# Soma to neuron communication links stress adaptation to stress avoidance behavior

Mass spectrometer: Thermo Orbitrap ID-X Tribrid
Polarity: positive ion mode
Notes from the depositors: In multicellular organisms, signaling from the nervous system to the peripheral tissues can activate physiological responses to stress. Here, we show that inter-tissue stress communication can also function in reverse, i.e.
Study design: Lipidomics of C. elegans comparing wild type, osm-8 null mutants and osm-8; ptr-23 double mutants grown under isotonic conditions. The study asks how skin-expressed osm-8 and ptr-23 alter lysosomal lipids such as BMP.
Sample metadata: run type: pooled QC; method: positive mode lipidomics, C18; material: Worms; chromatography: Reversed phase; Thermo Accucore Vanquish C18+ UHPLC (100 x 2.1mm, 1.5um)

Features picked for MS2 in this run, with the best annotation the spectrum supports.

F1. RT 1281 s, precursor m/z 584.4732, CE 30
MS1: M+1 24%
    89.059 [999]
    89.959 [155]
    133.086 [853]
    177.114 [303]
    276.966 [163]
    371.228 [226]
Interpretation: Composition C30H66NO9+; not identified further. (p = 0.97).
Assigned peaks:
- 89.059 = C4H9O2+
- 133.086 = C6H13O3+
- 177.114 = C11H15NO+•

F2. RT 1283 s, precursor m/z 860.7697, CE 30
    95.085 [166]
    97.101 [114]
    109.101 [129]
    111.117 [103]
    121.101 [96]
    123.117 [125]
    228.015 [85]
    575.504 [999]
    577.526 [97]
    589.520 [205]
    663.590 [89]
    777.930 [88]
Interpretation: C54H102NO6+; most likely C54H98O6 as [M+NH4]+. No structure assigned. Class: Glycerolipids. (p = 0.92).
Assigned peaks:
- 95.085 = C7H11+
- 97.101 = C7H13+
- 109.101 = C8H13+
- 111.117 = C8H15+
- 121.101 = C9H13+
- 123.117 = C9H15+
- 575.504 = C37H67O4+
- 663.590 = C42H79O5+

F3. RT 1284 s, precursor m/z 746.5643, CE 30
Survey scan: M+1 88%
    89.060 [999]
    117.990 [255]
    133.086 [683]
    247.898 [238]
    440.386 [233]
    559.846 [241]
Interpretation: Unassigned.

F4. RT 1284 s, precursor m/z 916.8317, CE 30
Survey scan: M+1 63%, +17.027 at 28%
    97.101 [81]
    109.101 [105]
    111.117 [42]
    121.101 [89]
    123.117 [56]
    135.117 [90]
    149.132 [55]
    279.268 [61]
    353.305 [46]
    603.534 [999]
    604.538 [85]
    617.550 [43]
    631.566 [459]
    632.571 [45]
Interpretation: Level 3: TG 55:3 | C58H106O6 | [M+NH4]+.
Assigned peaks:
- 97.101 = C7H13+
- 109.101 = C8H13+
- 111.117 = C8H15+
- 121.101 = C9H13+
- 123.117 = C9H15+
- 135.117 = C10H15+
- 149.132 = C11H17+
- 279.268 = C19H35O+
- 353.305 = C22H41O3+
- 603.534 = C39H71O4+
- 617.550 = C40H73O4+
- 631.566 = C41H75O4+

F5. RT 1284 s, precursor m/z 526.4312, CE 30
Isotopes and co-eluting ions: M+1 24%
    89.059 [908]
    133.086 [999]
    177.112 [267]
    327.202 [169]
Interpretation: C27H60NO8+; most likely C27H56O8 as [M+NH4]+. No structure assigned. Class: Organooxygen compounds. (p = 0.98).
Candidates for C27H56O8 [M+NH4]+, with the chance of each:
- CCCCCCCCCCCCCOCCOCCOCCOCCOCCOCCOCCO (19%)
- CCCCCCCCCCCC(C)OCCOCCOCCOCCOCCOCCOCCO (in silico) (10%)
- other (71%)
Assigned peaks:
- 327.202 = C14H31O8+

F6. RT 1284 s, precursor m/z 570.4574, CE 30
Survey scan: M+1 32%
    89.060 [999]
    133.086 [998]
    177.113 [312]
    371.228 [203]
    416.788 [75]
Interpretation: C29H64NO9+; most likely C29H60O9 as [M+NH4]+. No structure assigned. Class: Organooxygen compounds. (p = 0.95).
Candidates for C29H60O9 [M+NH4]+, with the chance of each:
- CCCCCCCCCCCC(C)OCCOCCOCCOCCOCCOCCOCCOCCO (26%)
- CCCCCCCCCCCCCOCCOCCOCCOCCOCCOCCOCCOCCO (14%)
- CCCCCCCCCCC(CC)OCCOCCOCCOCCOCCOCCOCCOCCO (in silico) (4%)
- CCCCCCC(CCCCCC)OCCOCCOCCOCCOCCOCCOCCOCCO (in silico) (3%)
- other (53%)
Assigned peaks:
- 89.060 = C4H9O2+
- 133.086 = C6H13O3+
- 177.113 = C8H17O4+

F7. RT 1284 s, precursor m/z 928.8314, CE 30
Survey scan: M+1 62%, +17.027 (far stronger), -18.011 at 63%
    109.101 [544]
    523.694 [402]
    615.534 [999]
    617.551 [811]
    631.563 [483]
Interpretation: Lipid: TG 56:4 (C59H106O6, [M+NH4]+).
Assigned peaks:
- 109.101 = C8H13+
- 615.534 = C40H71O4+
- 617.551 = C40H73O4+
- 631.563 = C41H75O4+

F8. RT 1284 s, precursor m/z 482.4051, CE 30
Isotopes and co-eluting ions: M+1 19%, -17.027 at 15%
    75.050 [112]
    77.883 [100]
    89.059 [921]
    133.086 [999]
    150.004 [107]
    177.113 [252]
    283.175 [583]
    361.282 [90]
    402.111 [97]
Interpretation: C25H56NO7+; most likely C25H52O7 as [M+NH4]+. No structure assigned. Class: Organooxygen compounds. (p = 0.92).
Candidates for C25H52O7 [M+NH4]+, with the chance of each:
- CCCCCCCCCCCCCOCCOCCOCCOCCOCCOCCO (28%)
- CCCCCCCCCCCC(C)OCCOCCOCCOCCOCCOCCO (in silico) (6%)
- other (66%)
Assigned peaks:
- 283.175 = C12H27O7+

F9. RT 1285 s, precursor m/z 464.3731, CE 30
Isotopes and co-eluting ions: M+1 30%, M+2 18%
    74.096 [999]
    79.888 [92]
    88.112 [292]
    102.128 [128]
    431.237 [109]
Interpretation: Composition C28H50NO4+; not identified further. (p = 0.98).
Assigned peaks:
- 74.096 = C4H12N+
- 88.112 = C5H14N+
- 102.128 = C6H16N+

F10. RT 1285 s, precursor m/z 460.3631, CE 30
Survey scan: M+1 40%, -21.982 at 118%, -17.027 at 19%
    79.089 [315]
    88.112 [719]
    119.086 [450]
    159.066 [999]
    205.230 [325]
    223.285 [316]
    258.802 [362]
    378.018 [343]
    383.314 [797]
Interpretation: Composition C25H50NO6+; not identified further. (p = 0.96).
Assigned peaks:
- 119.086 = C9H11+
- 159.066 = C7H11O4+
- 383.314 = C23H43O4+ (loss of C2H7NO2)

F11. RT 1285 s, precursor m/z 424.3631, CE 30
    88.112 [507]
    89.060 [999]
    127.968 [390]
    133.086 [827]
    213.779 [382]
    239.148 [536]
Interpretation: Composition C22H50NO6+; not identified further. Class: Organooxygen compounds. (p = 0.98).
Assigned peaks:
- 239.148 = C10H23O6+

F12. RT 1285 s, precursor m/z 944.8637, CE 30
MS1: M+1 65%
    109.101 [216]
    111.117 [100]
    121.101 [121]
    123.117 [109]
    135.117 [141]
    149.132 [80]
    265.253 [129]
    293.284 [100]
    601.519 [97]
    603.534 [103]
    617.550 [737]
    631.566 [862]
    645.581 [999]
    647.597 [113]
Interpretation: Lipid: TG 57:3 (C60H110O6, [M+NH4]+).
Assigned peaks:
- 109.101 = C8H13+
- 111.117 = C8H15+
- 121.101 = C9H13+
- 123.117 = C9H15+
- 135.117 = C10H15+
- 149.132 = C11H17+
- 265.253 = C18H33O+
- 601.519 = C39H69O4+
- 603.534 = C39H71O4+
- 617.550 = C40H73O4+
- 631.566 = C41H75O4+
- 645.581 = C42H77O4+
- 647.597 = C42H79O4+

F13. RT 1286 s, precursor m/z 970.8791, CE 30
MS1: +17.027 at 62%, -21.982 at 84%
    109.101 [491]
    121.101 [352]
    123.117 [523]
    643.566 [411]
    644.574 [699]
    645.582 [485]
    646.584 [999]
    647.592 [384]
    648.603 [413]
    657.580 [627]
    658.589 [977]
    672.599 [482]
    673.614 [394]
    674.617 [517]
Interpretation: [M+NH4]+ of TG 59:4, C62H112O6 (rule-based lipid annotation).
Assigned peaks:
- 109.101 = C8H13+
- 121.101 = C9H13+
- 123.117 = C9H15+
- 643.566 = C42H75O4+
- 644.574 = C42H76O4+•
- 645.582 = C42H77O4+
- 657.580 = C43H77O4+
- 658.589 = C43H78O4+•

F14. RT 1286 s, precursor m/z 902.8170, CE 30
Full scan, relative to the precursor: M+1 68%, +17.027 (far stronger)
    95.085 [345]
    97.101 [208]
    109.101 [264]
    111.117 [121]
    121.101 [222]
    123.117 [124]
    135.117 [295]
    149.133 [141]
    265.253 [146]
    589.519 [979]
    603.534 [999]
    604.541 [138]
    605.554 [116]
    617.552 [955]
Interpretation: Level 3: TG 54:3 | C57H104O6 | [M+NH4]+. Only the total of carbons and double bonds is known.
Assigned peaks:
- 95.085 = C7H11+
- 97.101 = C7H13+
- 109.101 = C8H13+
- 111.117 = C8H15+
- 121.101 = C9H13+
- 123.117 = C9H15+
- 135.117 = C10H15+
- 149.133 = C11H17+
- 265.253 = C18H33O+
- 589.519 = C38H69O4+
- 603.534 = C39H71O4+
- 604.541 = C39H72O4+•

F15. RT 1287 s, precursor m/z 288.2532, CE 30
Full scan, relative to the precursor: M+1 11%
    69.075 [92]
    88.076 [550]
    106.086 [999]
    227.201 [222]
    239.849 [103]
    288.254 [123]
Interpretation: [M+H]+ of C16H33NO3: Lauryl diethanolamide, CCCCCCCCCCCC(=O)N(CCO)CCO, or an isomer much like it. Class: Fatty Acyls. (p = 0.99).
Candidates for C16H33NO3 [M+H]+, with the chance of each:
- Lauryl diethanolamide, CCCCCCCCCCCC(=O)N(CCO)CCO (16%)
- other (84%)
Assigned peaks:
- 88.076 = C4H10NO+
- 106.086 = C4H12NO2+
- 227.201 = C14H27O2+ (loss of C2H7NO)
- 288.254 = precursor

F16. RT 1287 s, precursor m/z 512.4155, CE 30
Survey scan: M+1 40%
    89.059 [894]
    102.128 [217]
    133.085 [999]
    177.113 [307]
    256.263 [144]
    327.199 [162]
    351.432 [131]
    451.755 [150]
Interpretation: Composition C26H58NO8+; not identified further. Class: Organooxygen compounds. (p = 0.99).
Assigned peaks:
- 89.059 = C4H9O2+
- 133.085 = C6H13O3+
- 256.263 = C16H34NO+

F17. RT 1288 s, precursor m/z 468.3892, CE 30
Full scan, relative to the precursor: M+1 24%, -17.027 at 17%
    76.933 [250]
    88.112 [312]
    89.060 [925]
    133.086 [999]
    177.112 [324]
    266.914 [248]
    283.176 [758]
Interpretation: Composition C24H54NO7+; not identified further. Class: Organooxygen compounds. (p = 0.93)

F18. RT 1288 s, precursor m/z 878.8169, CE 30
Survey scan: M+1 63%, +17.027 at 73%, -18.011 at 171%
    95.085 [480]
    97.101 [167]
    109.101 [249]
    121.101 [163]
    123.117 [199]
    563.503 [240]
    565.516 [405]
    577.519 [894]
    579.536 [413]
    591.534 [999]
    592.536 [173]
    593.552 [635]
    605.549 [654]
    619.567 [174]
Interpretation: Level 3: TG 52:1 | C55H104O6 | [M+NH4]+. Only the total of carbons and double bonds is known.
Assigned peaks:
- 95.085 = C7H11+
- 97.101 = C7H13+
- 109.101 = C8H13+
- 121.101 = C9H13+
- 123.117 = C9H15+
- 563.503 = C36H67O4+
- 577.519 = C37H69O4+
- 591.534 = C38H71O4+
- 605.549 = C39H73O4+

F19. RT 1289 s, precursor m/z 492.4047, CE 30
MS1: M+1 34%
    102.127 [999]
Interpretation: Tentative composition C30H54NO4+. (p = 0.65).
Assigned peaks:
- 102.127 = C6H16N+

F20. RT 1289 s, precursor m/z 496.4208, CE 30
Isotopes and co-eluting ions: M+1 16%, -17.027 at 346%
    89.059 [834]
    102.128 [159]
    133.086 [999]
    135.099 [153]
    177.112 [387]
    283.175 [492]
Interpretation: C26H58NO7+; most likely C26H54O7 as [M+NH4]+. No structure assigned. Class: Organooxygen compounds. (p = 0.90).
Candidates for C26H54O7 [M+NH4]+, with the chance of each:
- 3,6,9,12,15,18-Hexaoxadotriacontan-1-ol, CCCCCCCCCCCCCCOCCOCCOCCOCCOCCOCCO (30%)
- CCCCCCCCCCCCC(C)OCCOCCOCCOCCOCCOCCO (in silico) (7%)
- other (63%)
Assigned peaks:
- 283.175 = C12H27O7+
